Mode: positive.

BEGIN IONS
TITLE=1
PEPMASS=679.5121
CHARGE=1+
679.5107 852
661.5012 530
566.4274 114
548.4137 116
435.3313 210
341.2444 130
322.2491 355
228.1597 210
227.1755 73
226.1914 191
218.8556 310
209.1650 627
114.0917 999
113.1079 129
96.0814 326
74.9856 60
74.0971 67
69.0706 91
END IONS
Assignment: Ion formula C36H67N6O6+; adduct and structure open. Likely class: Lactams. Retention 4.7 min.
Assigned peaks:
679.5107: C36H67N6O6+ precursor
661.5012: C36H65N6O5+ (loss of H2O)
341.2444: C18H33N2O4+
322.2491: C18H32N3O2+
228.1597: C12H22NO3+
227.1755: C12H23N2O2+
226.1914: C12H24N3O+
209.1650: C12H21N2O+
114.0917: C6H12NO+
113.1079: C6H13N2+
96.0814: C6H10N+
74.0971: C4H12N+
69.0706: C5H9+

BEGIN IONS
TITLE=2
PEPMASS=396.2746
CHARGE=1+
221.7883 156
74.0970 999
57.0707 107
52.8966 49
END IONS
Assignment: Ion formula C22H38NO5+; adduct and structure open. Retention 7.8 min.
Ranked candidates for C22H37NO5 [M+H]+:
2-[1-(diethylamino)octyl]-3,4,5-trimethoxybenzoic acid, CCCCCCCC(c1c(C(=O)O)cc(OC)c(OC)c1OC)N(CC)CC, p=0.27
not listed, p=0.73
Assigned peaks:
74.0970: C4H12N+
57.0707: C4H9+

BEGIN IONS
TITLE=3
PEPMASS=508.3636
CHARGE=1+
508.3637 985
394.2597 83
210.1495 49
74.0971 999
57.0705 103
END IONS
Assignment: Formula only (level 4): C29H49NO6, [M+H]+. Retention 6.6 min.
Assigned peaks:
508.3637: C29H50NO6+ precursor
394.2597: C22H36NO5+
210.1495: C12H20NO2+
74.0971: C4H12N+
57.0705: C4H9+

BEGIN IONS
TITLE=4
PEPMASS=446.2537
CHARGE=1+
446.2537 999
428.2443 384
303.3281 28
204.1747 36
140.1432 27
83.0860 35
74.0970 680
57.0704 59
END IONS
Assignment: Ion C25H36NO6+; neutral C25H35NO6, RDBE 9; structure open. Retention 5.3 min.
Assigned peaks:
446.2537: C25H36NO6+ precursor
428.2443: C25H34NO5+ (loss of H2O)
204.1747: C14H22N+
140.1432: C9H18N+
83.0860: C6H11+
74.0970: C4H12N+
57.0704: C4H9+

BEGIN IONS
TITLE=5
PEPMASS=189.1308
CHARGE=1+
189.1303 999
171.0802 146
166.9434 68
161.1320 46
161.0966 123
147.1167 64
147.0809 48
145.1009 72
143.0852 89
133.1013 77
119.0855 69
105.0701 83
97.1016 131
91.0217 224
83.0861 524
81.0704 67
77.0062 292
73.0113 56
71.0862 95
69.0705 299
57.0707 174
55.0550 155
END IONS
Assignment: Ion formula C10H21OS+; adduct and structure open. Retention 5.9 min.
Ranked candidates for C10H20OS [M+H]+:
1-hydroxysulfanyldec-1-ene, CCCCCCCCC=CSO, p=0.18
not listed, p=0.82
Assigned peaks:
189.1303: C10H21OS+ precursor
97.1016: C7H13+ (loss of C3H8OS)
91.0217: C3H7OS+ (loss of C7H14)
83.0861: C6H11+
81.0704: C6H9+
77.0062: C2H5OS+
73.0113: C3H5S+
71.0862: C5H11+
69.0705: C5H9+
57.0707: C4H9+
55.0550: C4H7+

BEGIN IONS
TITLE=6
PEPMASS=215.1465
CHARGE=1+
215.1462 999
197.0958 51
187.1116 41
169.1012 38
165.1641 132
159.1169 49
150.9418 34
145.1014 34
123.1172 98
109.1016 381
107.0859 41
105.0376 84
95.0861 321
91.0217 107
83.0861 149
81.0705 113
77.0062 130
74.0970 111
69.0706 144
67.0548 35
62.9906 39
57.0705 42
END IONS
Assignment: Tentative composition C12H23OS+. Retention 7.4 min.
Assigned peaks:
215.1462: C12H23OS+ precursor
165.1641: C12H21+ (loss of H2OS)
123.1172: C9H15+ (loss of C3H8OS)
109.1016: C8H13+
107.0859: C8H11+
105.0376: C4H9OS+
95.0861: C7H11+
91.0217: C3H7OS+
83.0861: C6H11+
81.0705: C6H9+
77.0062: C2H5OS+
69.0706: C5H9+
67.0548: C5H7+
62.9906: CH3OS+
57.0705: C4H9+

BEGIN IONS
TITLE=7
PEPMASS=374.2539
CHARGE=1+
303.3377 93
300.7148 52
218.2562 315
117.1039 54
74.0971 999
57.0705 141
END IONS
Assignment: Ion formula C19H36NO6+; adduct and structure open. Retention 8.4 min.
Assigned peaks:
74.0971: C4H12N+
57.0705: C4H9+

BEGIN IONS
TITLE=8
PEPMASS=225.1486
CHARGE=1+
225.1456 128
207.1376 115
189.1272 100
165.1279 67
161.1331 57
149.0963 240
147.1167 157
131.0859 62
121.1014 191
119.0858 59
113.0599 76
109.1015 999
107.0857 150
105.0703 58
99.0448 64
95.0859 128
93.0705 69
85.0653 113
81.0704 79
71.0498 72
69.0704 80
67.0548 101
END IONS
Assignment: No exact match. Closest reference: 3-hydroxy-4-decenoic acid, CCCCCC=CC(O)CC(=O)O ([M+H-H2O]+ 169.1223), shifted by +56.0262 (+C3H4O). (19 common, 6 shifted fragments) Ion formula C13H21O3+. Treat the relationship as a lead only. Retention 6.3 min.
Assigned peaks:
207.1376: C13H19O2+ (loss of H2O)
189.1272: C13H17O+ (loss of 2 H2O)
165.1279: C11H17O+ (loss of C2H4O2)
149.0963: C10H13O+ (loss of C3H8O2)
131.0859: C10H11+ (loss of C3H10O3)
113.0599: C6H9O2+
109.1015: C8H13+
107.0857: C8H11+
105.0703: C8H9+
99.0448: C5H7O2+
95.0859: C7H11+
93.0705: C7H9+
85.0653: C5H9O+
81.0704: C6H9+
71.0498: C4H7O+
69.0704: C5H9+
67.0548: C5H7+

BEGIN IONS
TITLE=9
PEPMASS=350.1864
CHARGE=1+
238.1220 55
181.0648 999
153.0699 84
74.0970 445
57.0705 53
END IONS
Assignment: Tentative composition C21H24N3O2+. Retention 7.7 min.
Assigned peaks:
181.0648: C13H9O+
153.0699: C12H9+
74.0970: C4H12N+
57.0705: C4H9+

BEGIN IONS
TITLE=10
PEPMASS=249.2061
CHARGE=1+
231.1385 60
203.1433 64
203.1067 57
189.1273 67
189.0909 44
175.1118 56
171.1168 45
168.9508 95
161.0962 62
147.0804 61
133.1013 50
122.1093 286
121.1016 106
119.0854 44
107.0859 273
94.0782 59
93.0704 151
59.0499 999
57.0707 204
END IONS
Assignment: C13H29O4+; most likely C13H28O4 as [M+H]+. No structure assigned. Retention 7.1 min.
Assigned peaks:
133.1013: C10H13+
121.1016: C9H13+
119.0854: C9H11+
107.0859: C8H11+
93.0704: C7H9+
59.0499: C3H7O+
57.0707: C4H9+

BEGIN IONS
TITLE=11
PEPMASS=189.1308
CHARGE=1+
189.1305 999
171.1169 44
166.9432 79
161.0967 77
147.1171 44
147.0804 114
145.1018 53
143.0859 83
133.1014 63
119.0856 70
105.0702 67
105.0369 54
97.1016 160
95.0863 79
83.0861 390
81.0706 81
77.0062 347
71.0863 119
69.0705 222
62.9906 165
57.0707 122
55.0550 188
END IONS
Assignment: Ion formula C10H21OS+; adduct and structure open. Retention 6.4 min.
Ranked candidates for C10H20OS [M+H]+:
1-hydroxysulfanyldec-1-ene, CCCCCCCCC=CSO, p=0.18
not listed, p=0.82
Assigned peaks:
189.1305: C10H21OS+ precursor
105.0369: C4H9OS+ (loss of C6H12)
97.1016: C7H13+ (loss of C3H8OS)
95.0863: C7H11+ (loss of C3H10OS)
83.0861: C6H11+
81.0706: C6H9+
77.0062: C2H5OS+
71.0863: C5H11+
69.0705: C5H9+
62.9906: CH3OS+
57.0707: C4H9+
55.0550: C4H7+

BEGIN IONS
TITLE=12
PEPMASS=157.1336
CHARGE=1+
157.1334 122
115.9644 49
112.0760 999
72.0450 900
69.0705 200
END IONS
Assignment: C8H17N2O+; most likely C8H16N2O as [M+H]+. No structure assigned. Retention 4.6 min.
Ranked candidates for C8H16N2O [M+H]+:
N,N-dimethylpiperidine-1-carboxamide, CN(C)C(=O)N1CCCCC1, p=0.43
not listed, p=0.57
Assigned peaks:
157.1334: C8H17N2O+ precursor
112.0760: C6H10NO+ (loss of C2H7N)
72.0450: C3H6NO+ (loss of C5H11N)
69.0705: C5H9+ (loss of C3H8N2O)

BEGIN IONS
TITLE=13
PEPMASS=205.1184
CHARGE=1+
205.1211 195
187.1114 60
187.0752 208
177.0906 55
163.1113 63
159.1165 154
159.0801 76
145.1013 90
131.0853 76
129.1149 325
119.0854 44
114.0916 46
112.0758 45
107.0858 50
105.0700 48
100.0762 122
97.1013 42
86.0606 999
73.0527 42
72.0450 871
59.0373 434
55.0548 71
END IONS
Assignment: C8H17N2O4+; most likely C8H16N2O4 as [M+H]+. No structure assigned. Retention 5.8 min.
Ranked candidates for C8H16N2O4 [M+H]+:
(8-amino-8-oxooctyl) nitrate, NC(=O)CCCCCCCO[N+](=O)[O-], p=0.37
not listed, p=0.63
Assigned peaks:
205.1211: C8H17N2O4+ precursor
114.0916: C6H12NO+ (loss of C2H5NO3)
112.0758: C6H10NO+ (loss of C2H7NO3)
100.0762: C5H10NO+
97.1013: C7H13+
86.0606: C4H8NO+
72.0450: C3H6NO+
55.0548: C4H7+

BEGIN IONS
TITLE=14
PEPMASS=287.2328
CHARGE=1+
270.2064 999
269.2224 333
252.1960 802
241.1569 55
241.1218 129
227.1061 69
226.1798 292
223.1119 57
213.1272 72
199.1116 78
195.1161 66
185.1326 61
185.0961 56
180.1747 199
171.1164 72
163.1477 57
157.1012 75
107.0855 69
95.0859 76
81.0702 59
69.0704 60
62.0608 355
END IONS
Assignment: C15H31N2O3+; most likely C15H30N2O3 as [M+H]+. No structure assigned. Retention 5.4 min.
Ranked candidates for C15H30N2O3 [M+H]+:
NC(=O)CCCCCCCCCCCC(=O)NCCO (in silico), p=0.13
not listed, p=0.87
Assigned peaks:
270.2064: C15H28NO3+ (loss of NH3)
269.2224: C15H29N2O2+ (loss of H2O)
252.1960: C15H26NO2+ (loss of H2O + NH3)
226.1798: C13H24NO2+ (loss of C2H7NO)
180.1747: C12H22N+
163.1477: C12H19+
157.1012: C12H13+
107.0855: C8H11+
95.0859: C7H11+
81.0702: C6H9+
69.0704: C5H9+
62.0608: C2H8NO+

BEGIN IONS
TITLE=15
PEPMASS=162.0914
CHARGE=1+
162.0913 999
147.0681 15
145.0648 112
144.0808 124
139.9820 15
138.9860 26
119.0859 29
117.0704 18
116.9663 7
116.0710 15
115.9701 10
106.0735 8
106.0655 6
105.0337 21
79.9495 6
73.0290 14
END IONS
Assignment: C10H12NO+; most likely C10H11NO as [M+H]+. No structure assigned. Retention 4.8 min.
Assigned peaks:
162.0913: C10H12NO+ precursor
145.0648: C10H9O+ (loss of NH3)
144.0808: C10H10N+ (loss of H2O)
119.0859: C9H11+ (loss of HNCO)
117.0704: C9H9+ (loss of CH3NO)
106.0655: C7H8N+ (loss of C3H4O)
105.0337: C7H5O+ (loss of C3H7N)

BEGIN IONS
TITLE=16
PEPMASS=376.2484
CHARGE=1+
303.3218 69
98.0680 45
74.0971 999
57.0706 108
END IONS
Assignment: Ion formula C22H34NO4+; adduct and structure open. Retention 8.2 min.
Assigned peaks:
74.0971: C4H12N+
57.0706: C4H9+

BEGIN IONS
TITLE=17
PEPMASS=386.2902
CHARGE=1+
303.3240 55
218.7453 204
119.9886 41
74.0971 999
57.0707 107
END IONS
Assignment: Ion formula C21H40NO5+; adduct and structure open. Retention 8.3 min.
Assigned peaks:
74.0971: C4H12N+
57.0707: C4H9+

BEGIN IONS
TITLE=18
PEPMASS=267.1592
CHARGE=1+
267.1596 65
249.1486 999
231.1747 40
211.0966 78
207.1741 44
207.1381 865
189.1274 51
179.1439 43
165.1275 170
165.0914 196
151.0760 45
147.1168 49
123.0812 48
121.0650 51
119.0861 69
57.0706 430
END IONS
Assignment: Ion formula C15H23O4+; adduct and structure open. Retention 7.3 min.
Assigned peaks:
267.1596: C15H23O4+ precursor
249.1486: C15H21O3+ (loss of H2O)
211.0966: C11H15O4+ (loss of C4H8)
207.1381: C13H19O2+ (loss of C2H4O2)
189.1274: C13H17O+ (loss of C2H6O3)
179.1439: C12H19O+ (loss of C3H4O3)
165.1275: C11H17O+
165.0914: C10H13O2+
151.0760: C9H11O2+
147.1168: C11H15+
123.0812: C8H11O+
121.0650: C8H9O+
119.0861: C9H11+
57.0706: C4H9+

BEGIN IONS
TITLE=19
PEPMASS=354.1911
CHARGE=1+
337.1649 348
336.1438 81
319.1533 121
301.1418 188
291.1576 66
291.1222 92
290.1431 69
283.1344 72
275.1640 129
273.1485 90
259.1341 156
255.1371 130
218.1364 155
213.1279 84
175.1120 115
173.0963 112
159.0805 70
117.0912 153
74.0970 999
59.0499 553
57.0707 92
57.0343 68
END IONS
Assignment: Ion formula C18H28NO6+; adduct and structure open. Retention 4.6 min.
Assigned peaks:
337.1649: C18H25O6+ (loss of NH3)
283.1344: C18H19O3+ (loss of H9NO3)
275.1640: C17H23O3+ (loss of CH5NO3)
273.1485: C17H21O3+ (loss of CH7NO3)
259.1341: C16H19O3+ (loss of C2H9NO3)
213.1279: C15H17O+
175.1120: C12H15O+
173.0963: C12H13O+
159.0805: C11H11O+
117.0912: C6H13O2+
59.0499: C3H7O+
57.0707: C4H9+
57.0343: C3H5O+

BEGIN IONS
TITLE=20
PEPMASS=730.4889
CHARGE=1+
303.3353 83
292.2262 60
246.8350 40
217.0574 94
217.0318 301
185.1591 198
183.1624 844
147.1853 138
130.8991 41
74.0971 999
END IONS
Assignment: No confident match or formula. Retention 7.5 min.

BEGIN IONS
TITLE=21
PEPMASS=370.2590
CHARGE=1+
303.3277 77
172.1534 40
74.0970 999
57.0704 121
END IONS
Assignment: Ion formula C20H36NO5+; adduct and structure open. Retention 8.5 min.
Assigned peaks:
74.0970: C4H12N+
57.0704: C4H9+

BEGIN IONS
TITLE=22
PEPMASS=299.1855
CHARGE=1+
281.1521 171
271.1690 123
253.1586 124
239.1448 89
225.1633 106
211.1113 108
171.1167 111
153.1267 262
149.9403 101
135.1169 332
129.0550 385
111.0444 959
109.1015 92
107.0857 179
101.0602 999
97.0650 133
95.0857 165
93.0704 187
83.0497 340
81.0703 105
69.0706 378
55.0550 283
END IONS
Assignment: Ion formula C16H27O5+; adduct and structure open. Retention 8.0 min.
Assigned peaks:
211.1113: C15H15O+ (loss of CH12O4)
171.1167: C13H15+
135.1169: C10H15+
129.0550: C6H9O3+
111.0444: C6H7O2+
109.1015: C8H13+
107.0857: C8H11+
101.0602: C5H9O2+
97.0650: C6H9O+
95.0857: C7H11+
93.0704: C7H9+
83.0497: C5H7O+
81.0703: C6H9+
69.0706: C5H9+
55.0550: C4H7+

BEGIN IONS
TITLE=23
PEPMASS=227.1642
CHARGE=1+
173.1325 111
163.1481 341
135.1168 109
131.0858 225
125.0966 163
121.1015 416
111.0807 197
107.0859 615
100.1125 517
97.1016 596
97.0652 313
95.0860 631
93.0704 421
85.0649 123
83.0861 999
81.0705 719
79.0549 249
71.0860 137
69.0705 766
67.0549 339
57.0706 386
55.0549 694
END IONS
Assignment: Ion formula C13H23O3+; adduct and structure open. Retention 8.0 min.
Assigned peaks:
173.1325: C13H17+ (loss of 3 H2O)
163.1481: C12H19+ (loss of CH2O2 + H2O)
135.1168: C10H15+ (loss of C3H8O3)
131.0858: C10H11+ (loss of C3H12O3)
125.0966: C8H13O+
121.1015: C9H13+
111.0807: C7H11O+
107.0859: C8H11+
97.1016: C7H13+
97.0652: C6H9O+
95.0860: C7H11+
93.0704: C7H9+
85.0649: C5H9O+
83.0861: C6H11+
81.0705: C6H9+
79.0549: C6H7+
71.0860: C5H11+
69.0705: C5H9+
67.0549: C5H7+
57.0706: C4H9+
55.0549: C4H7+

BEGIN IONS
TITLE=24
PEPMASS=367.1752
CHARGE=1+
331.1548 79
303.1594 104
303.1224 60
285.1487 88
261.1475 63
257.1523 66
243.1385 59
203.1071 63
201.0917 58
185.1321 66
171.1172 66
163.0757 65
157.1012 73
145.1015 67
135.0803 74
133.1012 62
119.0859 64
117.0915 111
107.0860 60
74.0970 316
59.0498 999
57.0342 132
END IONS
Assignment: C19H27O7+; most likely C19H26O7 as [M+H]+. No structure assigned. Retention 5.5 min.
Assigned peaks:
331.1548: C19H23O5+ (loss of 2 H2O)
303.1594: C18H23O4+ (loss of CH2O2 + H2O)
285.1487: C18H21O3+ (loss of CH6O4)
243.1385: C16H19O2+
203.1071: C13H15O2+
201.0917: C13H13O2+
185.1321: C14H17+
171.1172: C13H15+
163.0757: C10H11O2+
157.1012: C12H13+
145.1015: C11H13+
135.0803: C9H11O+
133.1012: C10H13+
119.0859: C9H11+
117.0915: C6H13O2+
107.0860: C8H11+
59.0498: C3H7O+
57.0342: C3H5O+

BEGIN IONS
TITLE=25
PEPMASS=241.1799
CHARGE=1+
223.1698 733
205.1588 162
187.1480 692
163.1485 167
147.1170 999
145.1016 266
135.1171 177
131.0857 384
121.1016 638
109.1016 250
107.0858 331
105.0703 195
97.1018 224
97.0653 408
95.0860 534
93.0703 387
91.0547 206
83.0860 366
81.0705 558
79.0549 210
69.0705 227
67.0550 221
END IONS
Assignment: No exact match. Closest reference: ilicic acid, C=C(C(=O)O)C1CCC2(C)CCCC(C)(O)C2C1 ([M+H]+ 253.1798), shifted by -12.0000 (-C). 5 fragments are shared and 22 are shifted. Formula C14H24O3, [M+H]+. The link is tentative. Retention 8.5 min.
Assigned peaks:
223.1698: C14H23O2+ (loss of H2O)
205.1588: C14H21O+ (loss of 2 H2O)
187.1480: C14H19+ (loss of 3 H2O)
163.1485: C12H19+ (loss of C2H6O3)
147.1170: C11H15+ (loss of C3H10O3)
145.1016: C11H13+ (loss of C3H12O3)
135.1171: C10H15+
131.0857: C10H11+
121.1016: C9H13+
109.1016: C8H13+
107.0858: C8H11+
105.0703: C8H9+
97.1018: C7H13+
97.0653: C6H9O+
95.0860: C7H11+
93.0703: C7H9+
91.0547: C7H7+
83.0860: C6H11+
81.0705: C6H9+
79.0549: C6H7+
69.0705: C5H9+
67.0550: C5H7+

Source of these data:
Source given for the study: environmental samples
Mass spectrometer: Q Exactive
Sample: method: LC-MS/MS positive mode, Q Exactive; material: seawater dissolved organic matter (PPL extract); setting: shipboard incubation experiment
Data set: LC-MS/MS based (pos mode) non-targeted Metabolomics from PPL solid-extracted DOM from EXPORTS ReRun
